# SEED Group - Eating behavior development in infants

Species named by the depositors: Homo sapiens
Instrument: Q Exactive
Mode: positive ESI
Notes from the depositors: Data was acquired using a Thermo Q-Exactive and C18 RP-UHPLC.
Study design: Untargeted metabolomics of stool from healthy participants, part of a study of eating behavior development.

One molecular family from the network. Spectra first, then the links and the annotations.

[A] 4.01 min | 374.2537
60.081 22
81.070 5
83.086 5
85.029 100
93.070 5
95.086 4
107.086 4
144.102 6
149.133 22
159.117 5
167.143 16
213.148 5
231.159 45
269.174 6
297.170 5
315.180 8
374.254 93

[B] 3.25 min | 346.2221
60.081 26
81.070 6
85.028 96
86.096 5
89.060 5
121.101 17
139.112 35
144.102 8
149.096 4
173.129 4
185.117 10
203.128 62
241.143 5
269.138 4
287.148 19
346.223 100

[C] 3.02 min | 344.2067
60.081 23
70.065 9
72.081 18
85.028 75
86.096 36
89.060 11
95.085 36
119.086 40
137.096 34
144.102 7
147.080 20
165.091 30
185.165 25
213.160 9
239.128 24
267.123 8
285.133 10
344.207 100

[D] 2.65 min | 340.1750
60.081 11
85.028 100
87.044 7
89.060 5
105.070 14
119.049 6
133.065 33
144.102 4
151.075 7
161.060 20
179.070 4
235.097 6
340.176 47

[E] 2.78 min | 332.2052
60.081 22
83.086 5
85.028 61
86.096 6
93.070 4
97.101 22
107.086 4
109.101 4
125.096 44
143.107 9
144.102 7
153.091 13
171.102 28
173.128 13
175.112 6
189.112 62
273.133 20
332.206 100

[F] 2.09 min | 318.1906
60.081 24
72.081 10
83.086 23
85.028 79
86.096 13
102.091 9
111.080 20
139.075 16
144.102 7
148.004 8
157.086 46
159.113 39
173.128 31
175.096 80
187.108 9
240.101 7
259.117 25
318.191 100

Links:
E = F +CH2 (14.015)
B = E +CH2 (14.017)
A = E +C3H6 (42.049)
B = D +H6 (6.047)
B = C +H2 (2.015)

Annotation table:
F: Fragments are those of a acylcarnitine. Mass fits CAR 8:1;O2, C15H27NO6, as [M+H]+. Only the carbons, unsaturation and extra oxygens of the chain are known.
E: Fragments are those of a acylcarnitine. Mass fits CAR 9:1;O2, C16H29NO6, as [M+H]+. Only the carbons, unsaturation and extra oxygens of the chain are known.
B: CAR 10:1;O2, C17H31NO6, [M+H]+; acylcarnitine by its class-specific fragments. The places of the oxygens and of any double bond are not determined.
A: Lipid: CAR 12:1;O2 (C19H35NO6, [M+H]+). Only the carbons, unsaturation and extra oxygens of the chain are known.
D: The ion is C17H26NO6+. Likely class: Fatty Acyls.
C: acylcarnitine; CAR 10:2;O2; C17H29NO6; [M+H]+.
